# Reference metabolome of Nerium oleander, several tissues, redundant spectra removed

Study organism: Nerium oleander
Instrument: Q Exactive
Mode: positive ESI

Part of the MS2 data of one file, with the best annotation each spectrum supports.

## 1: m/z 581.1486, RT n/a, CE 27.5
strong (>30%): 299.0539 [C16H11O6+] 329.0642 [C17H13O7+] 383.0745 [C20H15O8+ (C6H14O7 lost)] 353.0641 [C19H13O7+] 365.0641 545.1269 [C26H25O13+ (2 H2O lost)] 337.0694 [C19H13O6+] 325.0692 [C18H13O6+] 581.1479 [precursor]
medium (5-30%): 419.0956 [C20H19O10+ (C6H10O5 lost)] 313.0693 [C17H13O6+] 515.1162 [C25H23O12+ (CH6O3 lost)] 311.0538 [C17H11O6+] 300.0613 563.1374 [C26H27O14+ (H2O lost)] 137.0229 [C7H5O3+] 297.0744 [C17H13O5+] 341.0646 165.0177 [C8H5O4+] 461.1061 [C22H21O11+ (C4H8O4 lost)] 401.0844 491.1168 287.0538 [C15H11O6+] 355.0803 283.0589 [C16H11O5+] 323.0537 [C18H11O6+] 327.0852 183.0283 [C8H7O5+]
Interpretation: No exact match. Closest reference: a known compound, O=C1c2c(O)cc(O)cc2OC(c2ccc(O)c(OC3OC(CO)C(O)C(O)C3O)c2)C1O ([M+H-H2O]+ 449.1078), shifted by +132.0423 (+C5H8O4). That gives C26H29O15+. Treat the relationship as a lead only.

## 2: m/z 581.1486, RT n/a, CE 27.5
strong (>30%): 299.0540 [C16H11O6+] 383.0746 [C20H15O8+ (C6H14O7 lost)] 329.0642 [C17H13O7+] 353.0641 [C19H13O7+] 325.0695 [C18H13O6+] 365.0644 337.0695 [C19H13O6+]
medium (5-30%): 545.1277 [C26H25O13+ (2 H2O lost)] 311.0536 [C17H11O6+] 581.1472 [precursor] 401.0844 313.0689 563.1371 [C26H27O14+ (H2O lost)] 297.0744 [C17H13O5+] 341.0643 165.0178 [C8H5O4+] 137.0231 [C7H5O3+] 515.1161 [C25H23O12+ (CH6O3 lost)] 300.0615 287.0539 [C15H11O6+] 283.0597 [C16H11O5+] 491.1179 323.0548 355.0814 179.0332 309.0740
weak (<5%): 203.0337 183.0283 [C8H7O5+]
Interpretation: Level 3: related to the [M+H-H2O]+ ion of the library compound, O=C1c2c(O)cc(O)cc2OC(c2ccc(O)c(OC3OC(CO)C(O)C(O)C3O)c2)C1O, with +C5H8O4 (+132.0423 Da). That gives C26H29O15+. Treat the relationship as a lead only.

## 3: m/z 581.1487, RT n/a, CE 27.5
strong (>30%): 581.1478 [precursor] 383.0746 [C20H15O8+ (C6H14O7 lost)] 329.0644 [C17H13O7+] 299.0536 [C16H11O6+] 300.0616 [C16H12O6+•] 353.0640 [C19H13O7+] 313.0695 [C17H13O6+] 419.0947 401.0849 [C20H17O9+ (C6H12O6 lost)]
medium (5-30%): 311.0536 [C17H11O6+] 359.0737 137.0231 [C7H5O3+] 341.0638 365.0638 337.0682 85.0287 [C4H5O2+] 325.0705 [C18H13O6+] 327.0854 355.0799 69.0341 [C4H5O+] 272.0670 287.0544 [C15H11O6+] 323.0542 [C18H11O6+] 205.0491 303.0497 [C15H11O7+] 324.0625 545.1290 339.0476
Interpretation: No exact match. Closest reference: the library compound, O=c1cc(-c2ccc(O)c(O)c2)oc2c(C3OC(CO)C(O)C(O)C3OC3OC(CO)C(O)C(O)C3O)c(O)cc(O)c12 ([M+H]+ 611.1607), shifted by -30.0106 (-CH2O). Likely C26H28O15, observed as [M+H]+. The scaffold is a hypothesis.

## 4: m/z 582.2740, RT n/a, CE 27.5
strong (>30%): 81.0702 [C6H9+] 85.0287 [C4H5O2+] 127.0387 [C6H7O3+] 105.0182 [C3H5O4+]
medium (5-30%): 87.0080 [C3H3O3+] 97.0285 [C5H5O2+] 69.0340 [C4H5O+] 109.0284 [C6H5O2+] 81.0339 [C5H5O+] 231.0491 [C9H11O7+] 145.0490 [C6H9O4+] 137.1320 [C10H17+] 95.0856 [C7H11+] 249.0596 [C9H13O8+] 99.0442 [C5H7O2+] 159.0284 [C6H7O5+] 79.0546 [C6H7+]
weak (<5%): 73.0288 [C3H5O2+] 213.0385 [C9H9O6+] 61.0290 [C2H5O2+] 57.0342 [C3H5O+] 67.0547 [C5H7+] 71.0498 [C4H7O+] 55.0186 105.0699 97.0649 53.0394 109.1012
Interpretation: Likely formula C25H40O14 ([M+NH4]+, ion C25H44NO14+). Estimated probability 0.96.

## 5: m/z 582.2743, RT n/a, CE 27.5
strong (>30%): 81.0702 [C6H9+]
medium (5-30%): 85.0287 [C4H5O2+] 95.0857 [C7H11+] 137.1321 [C10H17+] 127.0387 [C6H7O3+] 79.0546 [C6H7+] 105.0183 [C3H5O4+] 184.0728 97.0285 [C5H5O2+] 69.0341 [C4H5O+] 87.0079 [C3H3O3+] 97.0650 [C6H9O+]
weak (<5%): 67.0547 [C5H7+] 81.0339 [C5H5O+] 109.0285 [C6H5O2+] 231.0487 93.0701 287.1263 86.0967 107.0856 133.1011 177.0537 145.0491 69.0706 121.1012 124.9996 99.0441 145.0281
Interpretation: Likely formula C25H40O14 ([M+NH4]+, ion C25H44NO14+). Estimated probability 0.94.

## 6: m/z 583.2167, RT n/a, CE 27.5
strong (>30%): 137.0594 [C8H9O2+] 167.0698 [C9H11O3+]
medium (5-30%): 115.0541 [C9H7+] 145.0643 [C10H9O+] 161.0592 [C10H9O2+] 117.0698 [C9H9+] 105.0701 [C8H9+] 133.0647 [C9H9O+] 151.0385 [C8H7O3+] 235.0953 [C13H15O4+] 107.0492 [C7H7O+] 91.0544 [C7H7+] 205.0857 [C12H13O3+] 81.0340 [C5H5O+] 459.1649 [C24H27O9+ (C7H8O2 lost)] 97.0651 [C6H9O+] 173.0596 [C11H9O2+] 175.0750 [C11H11O2+] 241.0851 [C15H13O3+] 79.0546 [C6H7+] 181.0487 [C9H9O4+] 191.0697 [C11H11O3+] 583.2145 [precursor] 329.1002 147.0805 [C10H11O+] 207.0633 565.2097 123.0439 [C7H7O2+]
Interpretation: Likely formula C31H34O11 ([M+H]+, ion C31H35O11+). Estimated probability 0.85.

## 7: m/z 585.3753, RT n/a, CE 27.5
strong (>30%): 585.3738 [precursor]
medium (5-30%): 67.0548 [C5H7+] 95.0855 [C7H11+] 251.1254 [C12H20NaO4+]
weak (<5%): 81.0703 [C6H9+] 55.0549 [C4H7+] 93.0702 [C7H9+] 79.0547 [C6H7+] 105.0700 [C8H9+] 109.1010 [C8H13+] 119.0857 [C9H11+] 91.0544 [C7H7+] 335.2603 107.0857 [C8H11+] 121.1010 [C9H13+] 133.1010 [C10H13+] 145.1006 [C11H13+] 307.1494 430.1664 217.2642 397.0123 554.7175 69.0704 [C5H9+] 74.0169
Interpretation: Likely formula C33H54O7 ([M+Na]+, ion C33H54NaO7+). Estimated probability 0.92.

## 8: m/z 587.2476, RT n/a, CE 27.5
strong (>30%): 107.0492 [C7H7O+] 175.0385 [C10H7O3+] 269.0798 [C16H13O4+]
medium (5-30%): 569.2363 [C31H37O10+ (H2O lost)] 163.0385 [C9H7O3+] 533.2148 [C31H33O8+ (3 H2O lost)] 551.2261 [C31H35O9+ (2 H2O lost)] 81.0703 [C6H9+] 425.1942 [C25H29O6+ (C6H10O5 lost)] 251.0693 [C16H11O3+] 147.0437 [C9H7O2+] 95.0858 [C7H11+] 123.1167 [C9H15+] 407.1831 241.0849 [C15H13O3+] 215.0692 [C13H11O3+]
weak (<5%): 91.0544 [C7H7+] 193.0489 [C10H9O4+] 309.1113 [C19H17O4+] 265.0859 [C17H13O3+] 109.1012 135.0438 67.0548 93.0701 107.0853 81.0339 205.0490 121.0646
Interpretation: Composition C31H39O11+; not identified further. Estimated probability 0.99.
